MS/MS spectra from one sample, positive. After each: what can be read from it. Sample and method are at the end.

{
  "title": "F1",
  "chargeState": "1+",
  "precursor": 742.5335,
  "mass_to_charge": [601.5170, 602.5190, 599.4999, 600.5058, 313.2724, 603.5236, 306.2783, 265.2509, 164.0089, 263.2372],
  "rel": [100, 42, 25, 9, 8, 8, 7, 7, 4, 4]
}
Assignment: Fragments are those of a phosphatidylethanolamine. Mass fits PE 36:3, C41H76NO8P, as [M+H]+. Sum composition; the individual chains are not resolved. It comes off at 8.8 min.
Peak assignments: m/z 601.5170 C39H69O4+ | m/z 599.4999 C39H67O4+ | m/z 313.2724 C19H37O3+ | m/z 306.2783 C20H36NO+ | m/z 265.2509 C18H33O+ | m/z 263.2372 C18H31O+ | m/z 164.0089 C4H7NO4P+

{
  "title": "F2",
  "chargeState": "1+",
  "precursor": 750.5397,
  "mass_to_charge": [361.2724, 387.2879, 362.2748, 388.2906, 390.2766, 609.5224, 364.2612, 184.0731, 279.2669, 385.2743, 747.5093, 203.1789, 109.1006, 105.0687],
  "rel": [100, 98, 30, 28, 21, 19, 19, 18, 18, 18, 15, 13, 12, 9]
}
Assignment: Ion formula C43H77NO7P+; adduct and structure open. (p = 1.00). It comes off at 8.9 min.
Peak assignments: m/z 609.5224 C41H69O3+ | m/z 387.2879 C25H39O3+ | m/z 361.2724 C23H37O3+ | m/z 279.2669 C19H35O+ | m/z 203.1789 C15H23+ | m/z 109.1006 C8H13+ | m/z 105.0687 C8H9+

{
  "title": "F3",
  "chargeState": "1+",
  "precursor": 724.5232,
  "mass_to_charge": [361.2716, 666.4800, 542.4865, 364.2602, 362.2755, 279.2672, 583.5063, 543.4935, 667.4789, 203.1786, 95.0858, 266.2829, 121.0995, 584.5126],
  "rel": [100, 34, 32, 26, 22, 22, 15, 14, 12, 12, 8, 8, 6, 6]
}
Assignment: C41H75NO7P+; most likely C41H74NO7P as [M+H]+. No structure assigned. (p = 0.90). It comes off at 8.7 min.
Peak assignments: m/z 666.4800 C38H69NO6P+ (C3H6O lost) | m/z 583.5063 C39H67O3+ | m/z 361.2716 C23H37O3+ | m/z 279.2672 C19H35O+ | m/z 266.2829 C18H36N+ | m/z 203.1786 C15H23+ | m/z 121.0995 C9H13+ | m/z 95.0858 C7H11+

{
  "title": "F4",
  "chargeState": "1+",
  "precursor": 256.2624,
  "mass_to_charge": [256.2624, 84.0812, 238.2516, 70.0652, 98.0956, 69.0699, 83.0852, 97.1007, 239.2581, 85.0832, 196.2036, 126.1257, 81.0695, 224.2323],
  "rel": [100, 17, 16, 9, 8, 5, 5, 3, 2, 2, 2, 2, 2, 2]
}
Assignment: Ion formula C16H34NO+; adduct and structure open. (p = 1.00). It comes off at 8.8 min.
Peak assignments: m/z 256.2624 precursor | m/z 238.2516 C16H32N+ (H2O lost) | m/z 196.2036 C13H26N+ (C3H8O lost) | m/z 126.1257 C8H16N+ | m/z 98.0956 C6H12N+ | m/z 97.1007 C7H13+ | m/z 84.0812 C5H10N+ | m/z 83.0852 C6H11+ | m/z 81.0695 C6H9+ | m/z 70.0652 C4H8N+ | m/z 69.0699 C5H9+

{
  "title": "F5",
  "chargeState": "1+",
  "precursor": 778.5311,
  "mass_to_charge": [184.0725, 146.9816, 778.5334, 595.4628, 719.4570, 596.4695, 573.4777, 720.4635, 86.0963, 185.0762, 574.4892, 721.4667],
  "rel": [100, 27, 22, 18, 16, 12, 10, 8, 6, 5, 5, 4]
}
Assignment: [M+H]+ of PC 36:6, C44H76NO8P. (p = 0.99). It comes off at 8.7 min.
Peak assignments: m/z 778.5334 precursor | m/z 720.4635 C40H67NO8P+ (C4H10 lost) | m/z 719.4570 C41H68O8P+ (C3H9N lost) | m/z 146.9816 C4H4O4P+ | m/z 86.0963 C5H12N+

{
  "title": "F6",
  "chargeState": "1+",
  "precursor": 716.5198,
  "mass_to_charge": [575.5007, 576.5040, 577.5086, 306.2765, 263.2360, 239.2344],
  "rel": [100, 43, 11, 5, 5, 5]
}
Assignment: [M+H]+ of PE 34:2, C39H74NO8P (rule-based lipid annotation). Sum composition; the individual chains are not resolved. It comes off at 8.7 min.
Peak assignments: m/z 575.5007 C37H67O4+ | m/z 306.2765 C20H36NO+ | m/z 263.2360 C18H31O+ | m/z 239.2344 C16H31O+

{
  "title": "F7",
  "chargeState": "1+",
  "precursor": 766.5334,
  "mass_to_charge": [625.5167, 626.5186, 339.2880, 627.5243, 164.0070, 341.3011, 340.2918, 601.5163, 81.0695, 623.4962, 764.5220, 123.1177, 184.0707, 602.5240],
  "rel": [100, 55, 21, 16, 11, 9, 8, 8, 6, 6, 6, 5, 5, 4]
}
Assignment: PE 38:5, C43H76NO8P, [M+H]+; phosphatidylethanolamine by its class-specific fragments. It comes off at 8.7 min.
Peak assignments: m/z 626.5186 C37H73NO4P+ | m/z 625.5167 C41H69O4+ | m/z 601.5163 C39H69O4+ | m/z 341.3011 C21H41O3+ | m/z 339.2880 C21H39O3+ | m/z 123.1177 C9H15+ | m/z 81.0695 C6H9+

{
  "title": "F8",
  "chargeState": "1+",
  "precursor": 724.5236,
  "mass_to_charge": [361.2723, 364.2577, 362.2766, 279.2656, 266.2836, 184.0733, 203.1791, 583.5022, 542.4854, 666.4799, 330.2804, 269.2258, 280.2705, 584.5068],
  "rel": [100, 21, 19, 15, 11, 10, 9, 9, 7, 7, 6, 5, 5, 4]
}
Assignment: Ion formula C41H75NO7P+; adduct and structure open. Likely class: Glycerophospholipids. (p = 1.00). It comes off at 9.2 min.
Peak assignments: m/z 666.4799 C38H69NO6P+ (C3H6O lost) | m/z 583.5022 C39H67O3+ | m/z 361.2723 C23H37O3+ | m/z 330.2804 C22H36NO+ | m/z 279.2656 C19H35O+ | m/z 269.2258 C20H29+ | m/z 266.2836 C18H36N+ | m/z 203.1791 C15H23+

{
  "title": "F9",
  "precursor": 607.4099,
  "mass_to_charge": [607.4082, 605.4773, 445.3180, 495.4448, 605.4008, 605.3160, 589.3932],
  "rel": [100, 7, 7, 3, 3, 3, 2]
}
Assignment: No confident match or formula. It comes off at 9.1 min.

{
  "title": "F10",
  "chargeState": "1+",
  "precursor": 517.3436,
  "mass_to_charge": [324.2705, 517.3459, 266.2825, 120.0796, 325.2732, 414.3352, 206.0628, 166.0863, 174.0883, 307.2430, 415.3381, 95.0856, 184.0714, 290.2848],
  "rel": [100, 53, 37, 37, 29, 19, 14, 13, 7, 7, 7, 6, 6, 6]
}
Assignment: C30H49N2O3S+; most likely C30H48N2O3S as [M+H]+. No structure assigned. Likely class: Carboxylic acids and derivatives. (p = 0.95). It comes off at 9.1 min.
Candidates for C30H48N2O3S [M+H]+, with the chance of each: CCCCCC=CCC=CCCCCCCCCNC(CS)C(=O)NC(Cc1ccccc1)C(=O)O (in silico) (0.16) | O=C(O)C(Cc1ccccc1)NC(=O)C1CSC2(CCCCCCCCCCCCCCCCC2)N1 (in silico) (0.05) | none of these (0.79)
Peak assignments: m/z 517.3459 precursor | m/z 324.2705 C20H38NS+ | m/z 290.2848 C20H36N+ | m/z 266.2825 C18H36N+ | m/z 206.0628 C11H12NOS+ | m/z 174.0883 C11H12NO+ | m/z 166.0863 C9H12NO2+ | m/z 120.0796 C8H10N+ | m/z 95.0856 C7H11+

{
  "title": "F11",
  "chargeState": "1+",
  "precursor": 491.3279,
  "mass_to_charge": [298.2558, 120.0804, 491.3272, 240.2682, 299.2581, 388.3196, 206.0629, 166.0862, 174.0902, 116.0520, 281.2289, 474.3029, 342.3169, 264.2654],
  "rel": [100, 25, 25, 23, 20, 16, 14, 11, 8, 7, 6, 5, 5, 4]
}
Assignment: C28H47N2O3S+; most likely C28H46N2O3S as [M+H]+. No structure assigned. Likely class: Carboxylic acids and derivatives. (p = 0.99). It comes off at 9.0 min.
Candidates for C28H46N2O3S [M+H]+, with the chance of each: CCCCCCCCCCCCCCCC1NC(C(=O)NC(Cc2ccccc2)C(=O)O)CS1 (in silico) (0.19) | none of these (0.81)
Peak assignments: m/z 491.3272 precursor | m/z 474.3029 C28H44NO3S+ (NH3 lost) | m/z 298.2558 C18H36NS+ | m/z 281.2289 C18H33S+ | m/z 264.2654 C18H34N+ | m/z 240.2682 C16H34N+ | m/z 206.0629 C11H12NOS+ | m/z 174.0902 C11H12NO+ | m/z 166.0862 C9H12NO2+ | m/z 120.0804 C8H10N+ | m/z 116.0520 C5H10NS+

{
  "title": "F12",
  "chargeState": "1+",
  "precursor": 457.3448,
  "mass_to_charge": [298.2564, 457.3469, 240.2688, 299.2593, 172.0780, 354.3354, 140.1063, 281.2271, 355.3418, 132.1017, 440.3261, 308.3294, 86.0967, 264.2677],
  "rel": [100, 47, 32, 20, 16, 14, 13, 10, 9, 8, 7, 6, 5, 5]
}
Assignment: C25H49N2O3S+; most likely C25H48N2O3S as [M+H]+. No structure assigned. Likely class: Carboxylic acids and derivatives. (p = 0.96). It comes off at 9.0 min.
Peak assignments: m/z 457.3469 precursor | m/z 354.3354 C22H44NO2+ | m/z 308.3294 C21H42N+ | m/z 298.2564 C18H36NS+ | m/z 281.2271 C18H33S+ | m/z 264.2677 C18H34N+ | m/z 240.2688 C16H34N+ | m/z 172.0780 C8H14NOS+ | m/z 140.1063 C8H14NO+ | m/z 132.1017 C6H14NO2+ | m/z 86.0967 C5H12N+

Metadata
Source given for the study: food metagenome
MS platform: maXis
Preparation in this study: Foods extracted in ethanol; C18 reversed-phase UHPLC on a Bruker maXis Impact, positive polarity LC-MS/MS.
Sample metadata: extract: ethanol; dose: 1x dilution; method: C18 RP-UHPLC, positive mode, maXis Impact; material: food
Dataset: FOOD Project - Plate 1
MassIVE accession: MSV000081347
